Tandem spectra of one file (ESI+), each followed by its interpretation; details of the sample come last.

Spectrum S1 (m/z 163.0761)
strong (>30%): 95.049 [C6H7O+] 105.035 [C7H5O+]
medium (5-30%): 77.039 [C6H5+] 106.038
weak (<5%): 96.053
Call: Ion formula C10H11O2+; adduct and structure open. Estimated probability 0.91. Elutes at 4.5 min.
Candidates, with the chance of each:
- Benzoylacetone, CC(=O)CC(=O)c1ccccc1 as [M+H]+ 30%
- 2-hydroxypropyl benzoate, CC(O)COC(=O)c1ccccc1 as [M+H-H2O]+ 5%
- Allyl benzoate, C=CCOC(=O)c1ccccc1 as [M+H]+ 3%
- none of these 62%

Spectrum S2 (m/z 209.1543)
strong (>30%): 105.034 [C7H5O+] 149.060
medium (5-30%): 77.039 [C6H5+] 95.050 [C6H7O+] 169.075 193.075
weak (<5%): 106.037 119.087 123.083
Call: Ion formula C13H21O2+; adduct and structure open. Estimated probability 0.99. Elutes at 4.8 min.

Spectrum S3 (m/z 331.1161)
strong (>30%): 149.060 [C9H9O2+]
medium (5-30%): 105.034 [C7H5O+] 150.064
weak (<5%): 95.047 177.091 215.023 331.118 [C18H19O6+ (precursor)]
Call: Ion C18H19O6+, likely [M+H]+ of C18H18O6; structure open. Class: Benzene and substituted derivatives. Estimated probability 0.92. Elutes at 4.8 min.
Candidates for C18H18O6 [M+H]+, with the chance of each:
- O=C(OCCOOCCOC(=O)c1ccccc1)c1ccccc1 (in silico) 11%
- O=C(OCCOCCOC(=O)c1ccccc1O)c1ccccc1 (in silico) 4%
- none of these 85%

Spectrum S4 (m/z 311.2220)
strong (>30%): 105.033 [C7H5O+] 149.061 [C9H9O2+]
medium (5-30%): 79.055 [C6H7+] 81.070 [C6H9+] 83.086 [C6H11+] 91.056 [C7H7+] 93.071 [C7H9+] 95.049 [C6H7O+] 95.085 [C7H11+] 97.065 [C6H9O+] 97.100 [C7H13+] 107.050 [C7H7O+] 107.085 [C8H11+] 109.101 [C8H13+] 121.102 [C9H13+] 123.081 [C8H11O+] 125.097 [C8H13O+] 131.084 [C10H11+] 133.101 [C10H13+] 135.081 [C9H11O+] 135.117 [C10H15+] 139.113 [C9H15O+] 149.095 [C10H13O+] 149.134 [C11H17+] 150.983 151.114 153.089 155.109 [C9H15O2+] 159.117 [C12H15+] 161.098 [C11H13O+] 163.112 [C11H15O+] 275.204 [C18H27O2+] 293.213 [C18H29O3+]
weak (<5%): 119.086 [C9H11+] 133.065 [C9H9O+] 137.096 [C9H13O+]
Call: Ion formula C18H31O4+; adduct and structure open. Estimated probability 0.90. Elutes at 4.9 min.

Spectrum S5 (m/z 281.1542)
strong (>30%): 197.061 [C13H9O2+] 211.076 [C14H11O2+] 225.091 [C15H13O2+]
medium (5-30%): 165.069 [C13H9+] 179.084 [C14H11+] 181.066 [C13H9O+] 183.081 [C13H11O+] 193.065 [C14H9O+] 195.082 [C14H11O+] 197.097 [C14H13O+] 198.067 199.075 [C13H11O2+] 207.080 [C15H11O+] 210.067 212.079 213.090 [C14H13O2+] 226.093 239.106 [C16H15O2+] 281.155 [C19H21O2+ (precursor)]
weak (<5%): 105.034 107.048 107.085 153.070 [C12H9+] 155.086 [C12H11+] 167.087 [C13H11+] 168.057 171.081 182.072 196.085 206.074 208.086 215.022 221.099 [C16H13O+] 224.084 235.112 [C17H15O+] 263.141
Call: Ion C19H21O2+, likely [M+H]+ of C19H20O2; structure open. Estimated probability 0.77. Elutes at 5.0 min.

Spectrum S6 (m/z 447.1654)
strong (>30%): 149.060 [C9H9O2+]
medium (5-30%): 105.034 [C7H5O+] 149.024 [C8H5O3+] 150.063
weak (<5%): 89.060 133.064 163.076 193.086 [C11H13O3+] 327.142
Call: Ion formula C23H27O9+; adduct and structure open. This ion alone may not settle the call. Estimated probability 0.92. Elutes at 5.1 min.

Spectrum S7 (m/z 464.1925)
strong (>30%): 149.060 [C9H9O2+]
medium (5-30%): 105.034 [C7H5O+] 149.024 [C8H5O3+] 150.063 193.086 [C11H13O3+]
weak (<5%): 150.027 233.080 243.060 277.070 381.091
Call: Ion C23H30NO9+, likely [M+NH4]+ of C23H26O9; structure open. Class: Benzene and substituted derivatives. Estimated probability 0.98. Elutes at 5.1 min.
Candidates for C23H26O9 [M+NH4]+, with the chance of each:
- O=C(OCCOCCOC(=O)c1ccccc1C(=O)OCCOCCO)c1ccccc1 (in silico) 23%
- none of these 77%

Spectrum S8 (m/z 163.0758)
strong (>30%): 95.049 [C6H7O+] 105.036 121.030 [C7H5O2+]
medium (5-30%): 77.038 [C6H5+] 96.052 106.048 122.032
weak (<5%): 111.044 [C6H7O2+]
Call: Ion formula C10H11O2+; adduct and structure open. Estimated probability 0.97. Elutes at 5.2 min.
Candidates, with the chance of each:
- Propylparaben, CCCOC(=O)c1ccc(O)cc1 as [M+H-H2O]+ 30%
- Benzoylacetone, CC(=O)CC(=O)c1ccccc1 as [M+H]+ 4%
- 1-(furan-2-yl)hexa-1,5-dien-3-one, C=CCC(=O)C=Cc1ccco1 as [M+H]+ 4%
- none of these 62%

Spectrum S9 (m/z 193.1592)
strong (>30%): 91.055 [C7H7+] 93.070 [C7H9+] 107.085 [C8H11+] 135.118 [C10H15+]
medium (5-30%): 95.049 [C6H7O+] 95.085 [C7H11+] 105.041 105.070 [C8H9+] 107.050 [C7H7O+] 109.065 [C7H9O+] 119.060 119.086 [C9H11+] 120.091 131.087 [C10H11+] 133.100 [C10H13+] 135.045 136.120 175.149 [C13H19+]
weak (<5%): 77.040 [C6H5+] 79.055 [C6H7+] 149.020
Call: Ion formula C13H21O+; adduct and structure open. Estimated probability 0.99. Elutes at 5.3 min.

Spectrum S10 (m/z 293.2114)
strong (>30%): 79.055 [C6H7+] 93.070 [C7H9+] 95.049 [C6H7O+] 105.069 [C8H9+] 107.049 [C7H7O+] 107.086 [C8H11+] 121.101 [C9H13+] 137.097 [C9H13O+] 149.096 [C10H13O+]
medium (5-30%): 81.070 [C6H9+] 91.055 [C7H7+] 95.086 [C7H11+] 105.037 109.065 [C7H9O+] 109.100 [C8H13+] 117.070 [C9H9+] 119.086 [C9H11+] 123.081 [C8H11O+] 125.096 [C8H13O+] 131.083 133.102 [C10H13+] 135.079 [C9H11O+] 135.117 [C10H15+] 145.102 [C11H13+] 147.117 [C11H15+] 149.059 [C9H9O2+] 149.134 [C11H17+] 150.101 151.112 [C10H15O+] 159.117 [C12H15+] 161.133 [C12H17+] 163.112 [C11H15O+] 177.129 [C12H17O+] 177.164 [C13H21+] 215.025 275.201 [C18H27O2+]
Call: Ion formula C18H29O3+; adduct and structure open. Estimated probability 1.00. Elutes at 5.5 min.

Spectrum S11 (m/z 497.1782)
strong (>30%): 233.079 497.178 [C25H30NaO9+ (precursor)]
medium (5-30%): 381.094 [C19H18NaO7+] 382.099
weak (<5%): 105.033 149.059 157.084 [C6H14NaO3+] 234.082 261.110 305.099 381.009 383.097
Call: Ion C25H30NaO9+, likely [M+Na]+ of C25H30O9; structure open. Class: Benzene and substituted derivatives. Estimated probability 0.92. Elutes at 5.7 min.

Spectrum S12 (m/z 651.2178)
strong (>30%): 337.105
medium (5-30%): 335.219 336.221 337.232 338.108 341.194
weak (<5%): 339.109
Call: Ion formula C36H36NaO10+; adduct and structure open. Estimated probability 0.98. Elutes at 5.9 min.

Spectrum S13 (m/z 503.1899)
strong (>30%): 149.060 [C9H9O2+]
medium (5-30%): 105.033 [C7H5O+] 150.063
weak (<5%): 99.044 193.086 [C11H13O3+] 337.129
Call: Ion formula C26H31O10+; adduct and structure open. Class: Benzene and substituted derivatives. Estimated probability 0.99. Elutes at 6.2 min.

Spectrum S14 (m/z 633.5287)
strong (>30%): 149.060 [C9H9O2+] 281.247 [C18H33O2+] 299.259 [C18H35O3+] 337.104
medium (5-30%): 95.086 [C7H11+] 109.100 [C8H13+] 111.118 [C8H15+] 123.117 [C9H15+] 141.128 [C9H17O+] 150.063 151.111 [C10H15O+] 155.143 [C10H19O+] 165.128 [C11H17O+] 245.226 [C18H29+] 253.253 [C17H33O+] 263.237 [C18H31O+] 282.249 300.266 317.208 [C20H29O3+] 319.188 319.225 [C20H31O3+] 334.100 338.108 373.225 631.262
weak (<5%): 97.101 [C7H13+] 105.033 137.096 137.133 147.118 149.131 179.143 [C12H19O+] 264.243 335.172 481.175 631.344
Call: Ion formula C36H73O8+; adduct and structure open. Class: Fatty Acyls. Estimated probability 0.99. Elutes at 6.2 min.

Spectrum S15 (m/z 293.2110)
strong (>30%): 151.112 [C10H15O+] 293.211 [C18H29O3+ (precursor)]
medium (5-30%): 95.049 [C6H7O+] 121.064 [C8H9O+] 152.116 165.127 [C11H17O+] 215.022
weak (<5%): 67.055 [C5H7+] 81.033 [C5H5O+] 81.069 [C6H9+] 91.054 [C7H7+] 93.069 [C7H9+] 95.086 [C7H11+] 105.034 [C7H5O+] 105.070 [C8H9+] 107.050 107.087 109.065 109.103 119.085 121.102 123.081 131.087 133.101 [C10H13+] 135.080 [C9H11O+] 135.117 137.096 [C9H13O+] 145.101 [C11H13+] 149.094 159.117 163.112 [C11H15O+] 177.126 197.013 223.132 [C13H19O3+] 237.153 275.200 [C18H27O2+]
Call: Ion formula C18H29O3+; adduct and structure open. Estimated probability 1.00. Elutes at 6.3 min.

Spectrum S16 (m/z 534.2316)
strong (>30%): 149.060 [C9H9O2+]
medium (5-30%): 105.034 [C7H5O+] 150.063 193.086 [C11H13O3+] 531.363
weak (<5%): 113.059 278.079 351.143 532.365
Call: Ion C27H36NO10+, likely [M+NH4]+ of C27H32O10; structure open. Estimated probability 0.93. Elutes at 6.5 min.
Candidates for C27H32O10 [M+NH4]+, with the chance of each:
- O=C(CCCC(=O)OCCOCCOC(=O)c1ccccc1)OCCOCCOC(=O)c1ccccc1 (in silico) 17%
- CC(CC(=O)OCCOCCOC(=O)c1ccccc1)C(=O)OCCOCCOC(=O)c1ccccc1 (in silico) 3%
- none of these 80%

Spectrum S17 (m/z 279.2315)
strong (>30%): 67.054 [C5H7+] 81.070 [C6H9+] 95.085 [C7H11+] 109.101 [C8H13+]
medium (5-30%): 79.054 [C6H7+] 91.055 [C7H7+] 93.069 [C7H9+] 96.089 105.069 [C8H9+] 107.085 [C8H11+] 111.080 119.085 [C9H11+] 121.102 [C9H13+] 123.117 [C9H15+] 131.084 [C10H11+] 133.101 [C10H13+] 135.117 [C10H15+] 137.133 [C10H17+] 145.102 [C11H13+] 147.118 [C11H15+] 149.097 [C10H13O+] 149.133 [C11H17+] 159.116 173.132 197.012 215.022
weak (<5%): 69.070 [C5H9+] 71.051 117.068 [C9H9+] 123.081 [C8H11O+] 136.121 163.111 [C11H15O+] 163.146 187.145 209.153 [C13H21O2+] 279.231 [C18H31O2+ (precursor)]
Call: FA 18:3, C18H30O2, [M+H]+ (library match). Compound class: fatty acid. Elutes at 6.6 min.

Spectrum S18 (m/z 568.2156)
strong (>30%): 149.060 [C9H9O2+]
medium (5-30%): 105.033 [C7H5O+] 150.063 193.086 [C11H13O3+] 199.180 227.174 340.259
weak (<5%): 86.096 228.179 233.077 295.073 [C21H11O2+] 453.343
Call: Ion C30H34NO10+, likely [M+NH4]+ of C30H30O10; structure open. Estimated probability 0.94. Elutes at 6.7 min.
Candidates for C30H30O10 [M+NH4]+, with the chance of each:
- O=C(OCCOCCOC(=O)c1ccccc1C(=O)OCCOCCOC(=O)c1ccccc1)c1ccccc1 (in silico) 19%
- none of these 81%

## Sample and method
Organism listed for the study: Homo sapiens
Instrument: maXis
Preparation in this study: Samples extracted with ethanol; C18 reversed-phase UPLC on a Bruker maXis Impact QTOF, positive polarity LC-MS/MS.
This injection: method: C18 RP-UPLC maXis Impact positive mode
